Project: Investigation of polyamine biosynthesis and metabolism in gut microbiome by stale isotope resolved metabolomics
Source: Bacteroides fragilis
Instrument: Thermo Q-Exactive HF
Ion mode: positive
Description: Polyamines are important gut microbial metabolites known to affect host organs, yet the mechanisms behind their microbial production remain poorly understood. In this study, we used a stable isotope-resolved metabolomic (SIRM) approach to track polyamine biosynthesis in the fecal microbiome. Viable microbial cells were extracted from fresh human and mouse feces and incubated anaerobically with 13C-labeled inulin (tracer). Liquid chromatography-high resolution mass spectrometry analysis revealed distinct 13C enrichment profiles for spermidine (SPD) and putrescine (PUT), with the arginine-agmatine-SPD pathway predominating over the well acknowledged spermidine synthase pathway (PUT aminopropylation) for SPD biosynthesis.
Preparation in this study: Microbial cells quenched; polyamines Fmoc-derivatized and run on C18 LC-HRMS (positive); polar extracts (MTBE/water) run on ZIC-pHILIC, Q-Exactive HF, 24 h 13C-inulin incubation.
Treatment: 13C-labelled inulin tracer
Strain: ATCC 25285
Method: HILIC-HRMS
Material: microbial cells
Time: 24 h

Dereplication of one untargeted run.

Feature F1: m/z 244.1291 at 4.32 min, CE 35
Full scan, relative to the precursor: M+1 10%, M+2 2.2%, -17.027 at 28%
- 70.066 (100) (C4H8N+ (loss of C6H10N2O4));
- 71.069 (1);
- 72.081 (2);
- 83.061 (2);
- 84.045 (6) (C4H6NO+ (loss of C6H12N2O3));
- 86.061 (3);
- 86.097 (6) (C5H12N+ (loss of C5H6N2O4));
- 101.071 (2);
- 116.071 (17) (C5H10NO2+ (loss of C5H8N2O2));
- 127.087 (99) (C6H11N2O+ (loss of C4H7NO3));
- 128.071 (4);
- 128.090 (3);
- 129.066 (2);
- 130.065 (2);
- 132.066 (4) (C5H10NO3+ (loss of C5H8N2O));
- 132.102 (1);
- 141.102 (4);
- 144.081 (2);
- 147.077 (4);
- 155.082 (38) (C7H11N2O2+ (loss of C3H7NO2));
- 156.085 (2);
- 169.097 (2);
- 170.060 (1);
- 173.092 (5) (C7H13N2O3+ (loss of C3H5NO));
- 180.102 (2);
- 181.097 (4);
- 187.108 (38) (C8H15N2O3+ (loss of C2H3NO));
- 188.111 (2);
- 197.092 (2);
- 197.128 (3);
- 198.124 (3);
- 209.092 (2);
- 225.087 (3);
- 226.119 (16) (C10H16N3O3+ (loss of H2O));
- 227.103 (17) (C10H15N2O4+ (loss of NH3));
- 244.129 (23) (C10H18N3O4+ (precursor))
Interpretation: Ion formula C10H18N3O4+; adduct and structure open. Likely class: Polypeptides. Confidence 1.00.

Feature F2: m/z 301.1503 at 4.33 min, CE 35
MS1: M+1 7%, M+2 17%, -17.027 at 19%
- 70.066 (63) (C4H8N+);
- 72.081 (4);
- 82.053 (5);
- 83.061 (4);
- 84.045 (4) (C4H6NO+);
- 86.061 (6) (C4H8NO+);
- 86.097 (13) (C5H12N+);
- 89.060 (4);
- 110.072 (72) (C5H8N3+ (loss of C7H13NO5));
- 116.071 (5) (C5H10NO2+ (loss of C7H11N3O3));
- 127.087 (100) (C6H11N2O+ (loss of C6H10N2O4));
- 128.071 (5) (C6H10NO2+ (loss of C6H11N3O3));
- 130.065 (5) (C9H8N+ (loss of C3H13N3O5));
- 131.082 (4);
- 132.066 (37) (C5H10NO3+ (loss of C7H11N3O2));
- 136.076 (19) (C8H10NO+ (loss of C4H11N3O4));
- 141.102 (5) (C7H13N2O+ (loss of C5H8N2O4));
- 143.118 (18) (C7H15N2O+ (loss of C5H6N2O4));
- 147.077 (4) (C5H11N2O3+ (loss of C7H10N2O2));
- 155.082 (77) (C7H11N2O2+ (loss of C5H10N2O3));
- 166.061 (17) (C7H8N3O2+ (loss of C5H13NO3));
- 169.098 (8) (C8H13N2O2+ (loss of C4H8N2O3));
- 173.092 (4);
- 189.087 (4);
- 198.124 (5) (C9H16N3O2+ (loss of C3H5NO3));
- 207.113 (3);
- 226.119 (15) (C10H16N3O3+ (loss of C2H5NO2));
- 228.113 (33);
- 244.129 (15) (C10H18N3O4+ (loss of C2H3NO));
- 253.118 (5);
- 256.109 (4);
- 273.135 (21);
- 283.140 (5) (C12H19N4O4+ (loss of H2O));
- 284.103 (12);
- 284.122 (3);
- 301.150 (6) (C12H21N4O5+ (precursor))
Interpretation: Likely formula C12H20N4O5 ([M+H]+, ion C12H21N4O5+). Likely class: Polypeptides. Confidence 0.99.
Ranked candidates for C12H20N4O5 [M+H]+: CC(NC(=O)C1CCCN1C(=O)CN)C(=O)NCC(=O)O (in silico) (11%); something else (89%)

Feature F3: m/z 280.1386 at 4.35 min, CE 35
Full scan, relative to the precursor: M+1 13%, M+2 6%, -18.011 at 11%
- 57.071 (8) (C4H9+);
- 70.066 (74) (C4H8N+);
- 71.069 (8);
- 72.081 (25) (C4H10N+);
- 84.081 (11) (C5H10N+ (loss of C6H12O7));
- 85.029 (5) (C4H5O2+ (loss of C7H17NO5));
- 97.029 (5) (C5H5O2+ (loss of C6H17NO5));
- 110.072 (12);
- 114.092 (5) (C6H12NO+ (loss of C5H10O6));
- 116.071 (64) (C5H10NO2+ (loss of C6H12O5));
- 117.074 (8);
- 118.086 (27) (C5H12NO2+ (loss of C6H10O5));
- 119.049 (7) (C8H7O+ (loss of C3H15NO6));
- 120.081 (30) (C8H10N+ (loss of C3H12O7));
- 127.039 (7) (C6H7O3+ (loss of C5H15NO4));
- 130.086 (16) (C6H12NO2+ (loss of C5H10O5));
- 136.076 (69) (C8H10NO+ (loss of C3H12O6));
- 137.079 (12);
- 143.058 (8);
- 149.023 (100) (C8H5O3+ (loss of C3H17NO4));
- 150.027 (8);
- 156.076 (4);
- 161.069 (6);
- 166.086 (4) (C9H12NO2+ (loss of C2H10O5));
- 176.082 (5);
- 180.102 (5) (C10H14NO2+ (loss of CH8O5));
- 196.097 (6) (C10H14NO3+ (loss of CH8O4));
- 198.113 (29) (C10H16NO3+ (loss of CH6O4));
- 200.070 (5);
- 216.123 (86) (C10H18NO4+ (loss of CH2O2 + H2O));
- 221.103 (5) (C9H17O6+ (loss of C2H5NO));
- 234.134 (15) (C10H20NO5+ (loss of CH2O2));
- 244.118 (76) (C11H18NO5+ (loss of 2 H2O));
- 261.087 (5);
- 262.128 (100) (C11H20NO6+ (loss of H2O));
- 280.139 (8) (C11H22NO7+ (precursor))
Interpretation: Likely formula C11H21NO7 ([M+H]+, ion C11H22NO7+). Likely class: Carboxylic acids and derivatives. Confidence 0.96.

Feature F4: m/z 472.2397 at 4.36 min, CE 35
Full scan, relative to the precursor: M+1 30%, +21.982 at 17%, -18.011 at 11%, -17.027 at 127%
- 70.066 (100) (C4H8N+);
- 71.069 (2);
- 72.082 (5) (C4H10N+);
- 84.045 (3);
- 84.082 (3);
- 86.097 (23) (C5H12N+);
- 101.071 (2);
- 102.055 (3);
- 110.072 (4) (C5H8N3+);
- 120.081 (5) (C8H10N+);
- 127.087 (18) (C6H11N2O+);
- 129.102 (4);
- 132.102 (6) (C6H14NO2+);
- 133.105 (2);
- 141.102 (5) (C7H13N2O+);
- 143.118 (2);
- 147.077 (5) (C5H11N2O3+);
- 155.082 (35) (C7H11N2O2+);
- 156.077 (2);
- 166.086 (2);
- 169.097 (4) (C8H13N2O2+);
- 171.077 (3);
- 173.093 (7) (C7H13N2O3+);
- 183.113 (3);
- 187.108 (19) (C8H15N2O3+);
- 189.086 (2);
- 201.123 (18) (C9H17N2O3+);
- 203.103 (6) (C8H15N2O4+);
- 205.082 (3);
- 226.119 (4) (C10H16N3O3+);
- 229.118 (3);
- 231.098 (3);
- 244.129 (91) (C10H18N3O4+);
- 245.133 (6);
- 268.165 (3);
- 302.134 (7)
Interpretation: Likely formula C20H33N5O8 ([M+H]+, ion C20H34N5O8+). Confidence 0.92.

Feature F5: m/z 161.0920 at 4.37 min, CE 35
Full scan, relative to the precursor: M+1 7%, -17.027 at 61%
- 56.050 (7) (C3H6N+ (loss of C3H7NO3));
- 60.082 (15) (C3H10N+ (loss of C3H3NO3));
- 70.066 (6) (C4H8N+ (loss of C2H5NO3));
- 72.081 (18) (C4H10N+ (loss of C2H3NO3));
- 74.061 (74) (C3H8NO+ (loss of C3H5NO2));
- 85.029 (6) (C4H5O2+ (loss of C2H8N2O));
- 87.045 (6) (C4H7O2+ (loss of C2H6N2O));
- 90.056 (64) (C3H8NO2+ (loss of C3H5NO));
- 98.060 (28) (C5H8NO+ (loss of CH5NO2));
- 102.055 (100) (C4H8NO2+ (loss of C2H5NO));
- 103.039 (21) (C4H7O3+ (loss of C2H6N2));
- 114.038 (7);
- 114.074 (6);
- 115.087 (16) (C5H11N2O+ (loss of CH2O2));
- 116.071 (27) (C5H10NO2+ (loss of CH3NO));
- 118.087 (5) (C5H12NO2+ (loss of HNCO));
- 120.066 (67) (C4H10NO3+ (loss of C2H3N));
- 126.055 (7) (C6H8NO2+ (loss of H2O + NH3));
- 142.086 (14);
- 144.066 (28) (C6H10NO3+ (loss of NH3));
- 161.092 (27) (C6H13N2O3+ (precursor))
Interpretation: Ion formula C6H13N2O3+; adduct and structure open. Likely class: Carboxylic acids and derivatives. Confidence 1.00.

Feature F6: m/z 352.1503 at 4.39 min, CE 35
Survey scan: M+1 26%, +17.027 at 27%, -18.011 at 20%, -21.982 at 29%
- 69.945 (4);
- 70.066 (7) (C4H8N+);
- 72.082 (7) (C4H10N+);
- 72.890 (4);
- 75.973 (4);
- 76.026 (4);
- 81.071 (7) (C6H9+);
- 82.917 (3);
- 82.934 (3);
- 86.097 (9) (C5H12N+);
- 107.086 (4);
- 109.102 (5) (C8H13+);
- 110.072 (11) (C5H8N3+);
- 112.051 (24) (C4H6N3O+);
- 120.081 (100) (C8H10N+);
- 130.050 (4) (C5H8NO3+);
- 136.076 (4);
- 137.839 (4);
- 156.077 (4) (C6H10N3O2+ (loss of C10H12O4));
- 159.077 (8) (C6H11N2O3+ (loss of C10H11NO3));
- 166.086 (35) (C9H12NO2+ (loss of C7H10N2O4));
- 203.022 (15);
- 205.012 (3);
- 205.082 (7) (C7H13N2O5+ (loss of C9H9NO));
- 235.108 (12) (C12H15N2O3+ (loss of C4H7NO3));
- 267.134 (26) (C13H19N2O4+ (loss of C3H3NO2));
- 268.137 (11);
- 297.145 (5) (C14H21N2O5+ (loss of C2HNO));
- 304.865 (10);
- 315.156 (4)
Interpretation: Likely formula C16H21N3O6 ([M+H]+, ion C16H22N3O6+). Confidence 0.95.

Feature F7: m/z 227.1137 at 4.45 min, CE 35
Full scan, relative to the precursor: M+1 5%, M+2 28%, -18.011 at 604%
- 70.066 (13) (C4H8N+ (loss of C5H7N3O3));
- 83.061 (4) (C4H7N2+ (loss of C5H8N2O3));
- 83.086 (1);
- 84.045 (14) (C4H6NO+ (loss of C5H9N3O2));
- 84.081 (1) (C5H10N+ (loss of C4H5N3O3));
- 93.045 (1) (C5H5N2+ (loss of C4H10N2O3));
- 95.061 (1) (C5H7N2+ (loss of C4H8N2O3));
- 95.086 (1);
- 110.072 (100) (C5H8N3+ (loss of C4H7NO3));
- 111.075 (2);
- 116.071 (28);
- 117.074 (1);
- 136.087 (2) (C7H10N3+ (loss of C2H5NO3));
- 138.066 (3) (C6H8N3O+ (loss of C3H7NO2));
- 156.011 (1);
- 156.077 (8) (C6H10N3O2+ (loss of C3H5NO));
- 164.082 (1) (C8H10N3O+ (loss of CH5NO2));
- 181.097 (7);
- 181.109 (6) (C8H13N4O+ (loss of CH2O2));
- 182.027 (5);
- 182.093 (4);
- 209.092 (7);
- 209.103 (12) (C9H13N4O2+ (loss of H2O));
- 210.087 (3);
- 227.114 (19) (C9H15N4O3+ (precursor))
Interpretation: Level 3: related to the [M+H]+ ion of Histidinyl-Isoleucine, CCC(C)C(NC(=O)C(N)Cc1c[nH]cn1)C(=O)O, with -C3H6 (-42.0470 Da). 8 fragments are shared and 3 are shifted. Ion C9H15N4O3+, neutral C9H14N4O3. The formula is firmer than the structure.

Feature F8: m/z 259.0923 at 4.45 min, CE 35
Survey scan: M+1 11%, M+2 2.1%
- 70.066 (7) (C4H8N+ (loss of C6H7NO6));
- 84.045 (41) (C4H6NO+ (loss of C6H9NO5));
- 84.081 (2);
- 85.048 (2);
- 86.097 (3);
- 89.108 (2);
- 90.055 (1);
- 99.056 (1);
- 104.107 (17);
- 105.111 (2);
- 110.071 (1);
- 112.051 (5);
- 125.000 (3);
- 129.018 (1);
- 129.066 (2);
- 130.050 (100) (C5H8NO3+ (loss of C5H7NO3));
- 131.053 (3);
- 147.076 (2);
- 169.061 (2);
- 170.081 (2);
- 184.073 (2);
- 195.076 (1);
- 201.123 (2);
- 215.139 (3);
- 223.071 (1);
- 241.082 (2)
Interpretation: Ion formula C10H15N2O6+; adduct and structure open. Likely class: Carboxylic acids and derivatives. Confidence 1.00.

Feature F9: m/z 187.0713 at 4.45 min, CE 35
- 70.066 (100) (C4H8N+ (loss of C3H3NO4));
- 71.069 (3);
- 72.081 (1);
- 76.040 (12) (C2H6NO2+ (loss of C5H5NO2));
- 84.045 (55) (C4H6NO+ (loss of C3H5NO3));
- 85.048 (1);
- 86.097 (1);
- 87.056 (2);
- 88.022 (3);
- 99.056 (2);
- 113.000 (7);
- 113.071 (1);
- 115.050 (2);
- 116.071 (81) (C5H10NO2+ (loss of C2HNO2));
- 117.074 (2);
- 124.039 (1);
- 126.056 (1);
- 127.050 (1);
- 140.082 (3);
- 141.066 (5) (C6H9N2O2+ (loss of CH2O2));
- 141.102 (3);
- 142.050 (3);
- 142.086 (2);
- 146.060 (2);
- 158.092 (2);
- 169.061 (5) (C7H9N2O3+ (loss of H2O));
- 187.071 (10) (C7H11N2O4+ (precursor))
Interpretation: Ion formula C7H11N2O4+; adduct and structure open. Confidence 1.00.

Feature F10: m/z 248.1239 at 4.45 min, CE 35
- 57.071 (4) (C4H9+ (loss of C5H9N3O5));
- 60.045 (5) (C2H6NO+ (loss of C7H12N2O4));
- 70.029 (4) (C3H4NO+ (loss of C6H14N2O4));
- 70.066 (16) (C4H8N+ (loss of C5H10N2O5));
- 72.082 (7) (C4H10N+ (loss of C5H8N2O5));
- 74.061 (16) (C3H8NO+ (loss of C6H10N2O4));
- 84.045 (6) (C4H6NO+ (loss of C5H12N2O4));
- 86.061 (11) (C4H8NO+ (loss of C5H10N2O4));
- 86.097 (19) (C5H12N+ (loss of C4H6N2O5));
- 87.056 (4);
- 88.076 (10) (C4H10NO+ (loss of C5H8N2O4));
- 90.056 (6) (C3H8NO2+ (loss of C6H10N2O3));
- 98.060 (12) (C5H8NO+ (loss of C4H10N2O4));
- 106.087 (100) (C4H12NO2+ (loss of C5H6N2O3));
- 110.072 (4);
- 113.071 (7) (C5H9N2O+ (loss of C4H9NO4));
- 114.055 (9) (C5H8NO2+ (loss of C4H10N2O3));
- 115.087 (5) (C5H11N2O+ (loss of C4H7NO4));
- 131.082 (38) (C5H11N2O2+ (loss of C4H7NO3));
- 132.102 (6) (C6H14NO2+ (loss of C3H4N2O3));
- 146.060 (11);
- 147.077 (9) (C5H11N2O3+ (loss of C4H7NO2));
- 159.076 (22) (C6H11N2O3+ (loss of C3H7NO2));
- 159.091 (10);
- 161.092 (6) (C6H13N2O3+ (loss of C3H5NO2));
- 182.081 (8);
- 185.071 (5);
- 185.092 (5) (C8H13N2O3+ (loss of CH5NO2));
- 188.071 (29);
- 194.081 (18);
- 201.123 (12);
- 212.092 (7);
- 225.043 (6);
- 230.102 (8);
- 230.139 (7);
- 231.098 (5) (C9H15N2O5+ (loss of NH3))
Interpretation: Likely formula C9H17N3O5 ([M+H]+, ion C9H18N3O5+). Confidence 0.99.

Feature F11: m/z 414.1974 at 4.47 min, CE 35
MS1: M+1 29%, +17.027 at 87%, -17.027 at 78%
- 70.066 (100) (C4H8N+);
- 72.082 (9) (C4H10N+);
- 84.081 (6) (C5H10N+);
- 86.061 (17) (C4H8NO+);
- 86.097 (16) (C5H12N+);
- 110.072 (13) (C5H8N3+);
- 116.071 (5) (C5H10NO2+);
- 119.086 (7) (C9H11+);
- 120.081 (5) (C8H10N+);
- 127.087 (34) (C6H11N2O+);
- 132.066 (7) (C5H10NO3+);
- 141.102 (11) (C7H13N2O+);
- 143.082 (13) (C6H11N2O2+);
- 143.118 (5) (C7H15N2O+);
- 145.061 (5) (C5H9N2O3+);
- 147.077 (9) (C5H11N2O3+);
- 154.086 (7) (C8H12NO2+);
- 155.082 (36) (C7H11N2O2+);
- 156.077 (7) (C6H10N3O2+);
- 169.097 (21) (C8H13N2O2+);
- 171.076 (33) (C7H11N2O3+);
- 187.108 (10) (C8H15N2O3+);
- 189.087 (10) (C7H13N2O4+);
- 194.081 (6) (C10H12NO3+);
- 198.124 (6) (C9H16N3O2+);
- 212.092 (5) (C10H14NO4+);
- 226.119 (11) (C10H16N3O3+ (loss of C7H12N2O4));
- 229.155 (7) (C11H21N2O3+ (loss of C6H7N3O4));
- 230.102 (6);
- 244.129 (60) (C10H18N3O4+ (loss of C7H10N2O3));
- 286.140 (13) (C12H20N3O5+ (loss of C5H8N2O2));
- 301.151 (12) (C12H21N4O5+ (loss of C5H7NO2));
- 311.170 (8);
- 331.129 (7);
- 339.166 (11) (C15H23N4O5+ (loss of C2H5NO2));
- 414.199 (17) (C17H28N5O7+ (precursor))
Interpretation: Likely formula C17H27N5O7 ([M+H]+, ion C17H28N5O7+). Likely class: Polypeptides. Confidence 0.92.
Ranked candidates for C17H27N5O7 [M+H]+: CC(NC(=O)C1CCCN1C(=O)CNC(=O)C1CC(O)CN1)C(=O)NCC(=O)O (in silico) (17%); something else (83%)

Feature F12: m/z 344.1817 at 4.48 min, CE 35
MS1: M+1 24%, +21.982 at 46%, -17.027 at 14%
- 70.066 (73) (C4H8N+);
- 72.081 (33) (C4H10N+);
- 84.045 (5) (C4H6NO+);
- 86.097 (23) (C5H12N+);
- 88.040 (4) (C3H6NO2+);
- 102.055 (10) (C4H8NO2+);
- 110.072 (5) (C5H8N3+);
- 115.087 (3);
- 116.071 (100) (C5H10NO2+);
- 118.086 (4);
- 127.087 (10) (C6H11N2O+);
- 139.003 (11);
- 141.102 (6) (C7H13N2O+);
- 147.076 (4);
- 155.081 (10) (C7H11N2O2+ (loss of C8H15NO4));
- 156.102 (4);
- 157.013 (10) (C6H5O5+ (loss of C9H21N3O));
- 169.097 (5) (C8H13N2O2+ (loss of C7H13NO4));
- 169.134 (6) (C9H17N2O+ (loss of C6H9NO5));
- 181.097 (7) (C9H13N2O2+ (loss of C6H13NO4));
- 183.113 (8) (C9H15N2O2+ (loss of C6H11NO4));
- 183.149 (12) (C10H19N2O+ (loss of C5H7NO5));
- 187.108 (4) (C8H15N2O3+ (loss of C7H11NO3));
- 189.087 (5) (C7H13N2O4+ (loss of C8H13NO2));
- 197.127 (5);
- 199.108 (6) (C9H15N2O3+ (loss of C6H11NO3));
- 201.123 (72) (C9H17N2O3+ (loss of C6H9NO3));
- 209.093 (5) (C10H13N2O3+ (loss of C5H13NO3));
- 211.108 (5) (C10H15N2O3+ (loss of C5H11NO3));
- 227.103 (14) (C10H15N2O4+ (loss of C5H11NO2));
- 229.118 (14) (C10H17N2O4+ (loss of C5H9NO2));
- 230.114 (6) (C9H16N3O4+ (loss of C6H10O2));
- 231.097 (5);
- 244.129 (8) (C10H18N3O4+ (loss of C5H8O2));
- 245.132 (4);
- 298.155 (5)
Interpretation: Likely formula C15H25N3O6 ([M+H]+, ion C15H26N3O6+). Likely class: Carboxylic acids and derivatives. Confidence 0.99.
Ranked candidates for C15H25N3O6 [M+H]+: CC(C)C(NC(=O)C(N)C(C)C(=O)O)C(=O)N1CCCC1C(=O)O (in silico) (7%); Glu-Val-Pro, CC(C)C(NC(=O)C(N)CCC(=O)O)C(=O)N1CCCC1C(=O)O (3%); something else (90%)

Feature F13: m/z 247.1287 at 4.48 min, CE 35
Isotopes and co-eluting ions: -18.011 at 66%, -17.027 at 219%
- 70.029 (17) (C3H4NO+ (loss of C7H15NO4));
- 70.066 (26) (C4H8N+ (loss of C6H11NO5));
- 72.081 (35) (C4H10N+ (loss of C6H9NO5));
- 74.061 (12) (C3H8NO+ (loss of C7H11NO4));
- 84.045 (11) (C4H6NO+ (loss of C6H13NO4));
- 84.081 (17) (C5H10N+ (loss of C5H9NO5));
- 86.061 (9) (C4H8NO+ (loss of C6H11NO4));
- 86.097 (100) (C5H12N+ (loss of C5H7NO5));
- 87.056 (8) (C3H7N2O+ (loss of C7H12O4));
- 88.040 (13) (C3H6NO2+ (loss of C7H13NO3));
- 88.076 (8) (C4H10NO+ (loss of C6H9NO4));
- 98.060 (9) (C5H8NO+ (loss of C5H11NO4));
- 104.053 (9);
- 106.087 (51) (C4H12NO2+ (loss of C6H7NO3));
- 118.086 (15) (C5H12NO2+ (loss of C5H7NO3));
- 129.102 (11) (C6H13N2O+ (loss of C4H6O4));
- 130.050 (17) (C5H8NO3+ (loss of C5H11NO2));
- 131.082 (28) (C5H11N2O2+ (loss of C5H8O3));
- 132.102 (40) (C6H14NO2+ (loss of C4H5NO3));
- 141.102 (8) (C7H13N2O+ (loss of C3H6O4));
- 146.060 (10) (C9H8NO+ (loss of CH11NO4));
- 146.118 (10) (C7H16NO2+ (loss of C3H3NO3));
- 147.076 (23) (C5H11N2O3+ (loss of C5H8O2));
- 155.118 (11) (C8H15N2O+ (loss of C2H4O4));
- 159.076 (19) (C6H11N2O3+ (loss of C4H8O2));
- 159.092 (8);
- 166.086 (10) (C9H12NO2+ (loss of CH7NO3));
- 183.113 (14) (C9H15N2O2+ (loss of CH2O2 + H2O));
- 188.071 (25);
- 194.081 (15) (C10H12NO3+ (loss of 2 H2O + NH3));
- 201.123 (72) (C9H17N2O3+ (loss of CH2O2));
- 212.092 (10) (C10H14NO4+ (loss of H2O + NH3));
- 225.043 (14);
- 228.134 (11);
- 229.118 (11) (C10H17N2O4+ (loss of H2O));
- 247.129 (9) (C10H19N2O5+ (precursor))
Interpretation: Likely formula C10H18N2O5 ([M+H]+, ion C10H19N2O5+). Likely class: Carboxylic acids and derivatives. Confidence 0.93.
Ranked candidates for C10H18N2O5 [M+H]+: Asp-Ile, CCC(C)C(NC(=O)C(N)CC(=O)O)C(=O)O (14%); aspartylleucine, CC(C)CC(NC(=O)C(N)CC(=O)O)C(=O)O (4%); something else (82%)

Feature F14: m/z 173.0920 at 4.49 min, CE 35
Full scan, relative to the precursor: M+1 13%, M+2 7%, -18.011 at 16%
- 56.050 (3);
- 60.056 (4);
- 70.029 (2);
- 70.039 (2);
- 70.066 (100) (C4H8N+ (loss of C3H5NO3));
- 70.099 (2);
- 72.999 (2);
- 84.045 (4);
- 85.040 (2);
- 86.097 (14) (C5H12N+ (loss of C2HNO3));
- 91.097 (2);
- 98.060 (5) (C5H8NO+ (loss of C2H5NO2));
- 102.055 (2);
- 104.962 (2);
- 114.055 (3);
- 116.071 (45) (C5H10NO2+ (loss of C2H3NO));
- 122.077 (2);
- 126.055 (10) (C6H8NO2+ (loss of CH5NO));
- 127.058 (2);
- 127.087 (7) (C6H11N2O+ (loss of CH2O2));
- 127.123 (2);
- 128.071 (3);
- 128.107 (3);
- 130.050 (3);
- 132.102 (2);
- 136.016 (2);
- 156.011 (2);
- 173.092 (43) (C7H13N2O3+ (precursor))
Interpretation: Ion formula C7H13N2O3+; adduct and structure open. Likely class: Carboxylic acids and derivatives. Confidence 1.00.

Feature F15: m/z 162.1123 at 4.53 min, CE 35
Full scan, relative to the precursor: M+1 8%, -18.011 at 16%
- 55.055 (3) (C4H7+ (loss of C3H9NO3));
- 56.050 (2) (C3H6N+ (loss of C4H10O3));
- 57.071 (5) (C4H9+ (loss of C3H7NO3));
- 59.050 (1) (C3H7O+ (loss of C4H9NO2));
- 59.954 (1);
- 60.013 (1);
- 60.082 (9) (C3H10N+ (loss of C4H6O3));
- 70.066 (1) (C4H8N+ (loss of C3H8O3));
- 74.024 (1) (C2H4NO2+ (loss of C5H12O));
- 74.061 (9) (C3H8NO+ (loss of C4H8O2));
- 83.086 (1) (C6H11+ (loss of CH5NO3));
- 84.045 (1) (C4H6NO+ (loss of C3H10O2));
- 85.029 (4) (C4H5O2+ (loss of C3H11NO));
- 86.061 (2) (C4H8NO+ (loss of C3H8O2));
- 89.060 (5) (C4H9O2+ (loss of C3H7NO));
- 90.055 (4) (C3H8NO2+ (loss of C4H8O));
- 98.060 (6) (C5H8NO+ (loss of C2H8O2));
- 101.096 (1);
- 102.055 (12) (C4H8NO2+ (loss of C3H8O));
- 102.092 (4) (C5H12NO+ (loss of C2H4O2));
- 103.039 (18) (C4H7O3+ (loss of C3H9N));
- 107.071 (3) (C4H11O3+ (loss of C3H5N));
- 115.087 (1);
- 116.071 (6) (C5H10NO2+ (loss of C2H6O));
- 120.066 (10) (C4H10NO3+ (loss of C3H6));
- 126.055 (2);
- 135.045 (1);
- 144.066 (8);
- 162.112 (100) (C7H16NO3+ (precursor))
Interpretation: Ion formula C7H16NO3+; adduct and structure open. Confidence 1.00.

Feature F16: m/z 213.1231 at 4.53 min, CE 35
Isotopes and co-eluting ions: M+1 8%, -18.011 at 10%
- 70.066 (100) (C4H8N+ (loss of C6H9NO3));
- 71.069 (3);
- 72.082 (5) (C4H10N+ (loss of C6H7NO3));
- 84.045 (2);
- 86.097 (2);
- 90.092 (13) (C4H12NO+ (loss of C6H5NO2));
- 96.081 (2);
- 98.060 (3);
- 110.072 (19);
- 116.071 (31) (C5H10NO2+ (loss of C5H7NO));
- 123.011 (11);
- 123.055 (3);
- 125.034 (2);
- 125.071 (9) (C6H9N2O+ (loss of C4H8O2));
- 126.055 (2);
- 138.103 (2);
- 140.071 (2);
- 152.071 (2);
- 153.066 (3);
- 156.077 (2);
- 166.097 (16);
- 167.081 (4) (C8H11N2O2+ (loss of C2H6O));
- 167.094 (2);
- 167.101 (3);
- 168.069 (5);
- 171.077 (2);
- 184.108 (14);
- 185.071 (2);
- 185.111 (4);
- 194.081 (2);
- 195.077 (18);
- 196.061 (5);
- 196.080 (4);
- 197.092 (2);
- 208.871 (2);
- 213.123 (56) (C10H17N2O3+ (precursor))
Interpretation: Likely formula C10H16N2O3 ([M+H]+, ion C10H17N2O3+). Likely class: Carboxylic acids and derivatives. Confidence 0.94.
Ranked candidates for C10H16N2O3 [M+H]+: Pro-Pro, O=C(O)C1CCCN1C(=O)C1CCCN1 (44%); something else (56%)

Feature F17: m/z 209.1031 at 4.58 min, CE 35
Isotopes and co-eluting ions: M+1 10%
- 81.045 (1);
- 82.053 (6);
- 83.061 (1);
- 95.061 (2);
- 110.072 (43) (C5H8N3+ (loss of C4H5NO2));
- 111.075 (1);
- 121.040 (1);
- 122.071 (1);
- 136.087 (31) (C7H10N3+ (loss of C2H3NO2));
- 137.090 (1);
- 138.066 (3) (C6H8N3O+ (loss of C3H5NO));
- 148.087 (2) (C8H10N3+ (loss of CH3NO2));
- 164.082 (7) (C8H10N3O+ (loss of CH3NO));
- 166.061 (19) (C7H8N3O2+ (loss of C2H5N));
- 167.064 (1);
- 181.108 (37) (C8H13N4O+ (loss of CO));
- 182.112 (1);
- 191.093 (1);
- 192.077 (14) (C9H10N3O2+ (loss of NH3));
- 193.081 (1);
- 209.103 (100) (C9H13N4O2+ (precursor))
Interpretation: Ion formula C9H13N4O2+; adduct and structure open. Likely class: Carboxylic acids and derivatives. Confidence 1.00.

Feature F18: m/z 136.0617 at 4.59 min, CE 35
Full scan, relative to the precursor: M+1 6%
- 94.041 (1) (C4H4N3+ (loss of CH2N2));
- 119.035 (2) (C5H3N4+ (loss of NH3));
- 136.062 (100) (C5H6N5+ (precursor))
Interpretation: Ion formula C5H6N5+; adduct and structure open. Confidence 1.00.
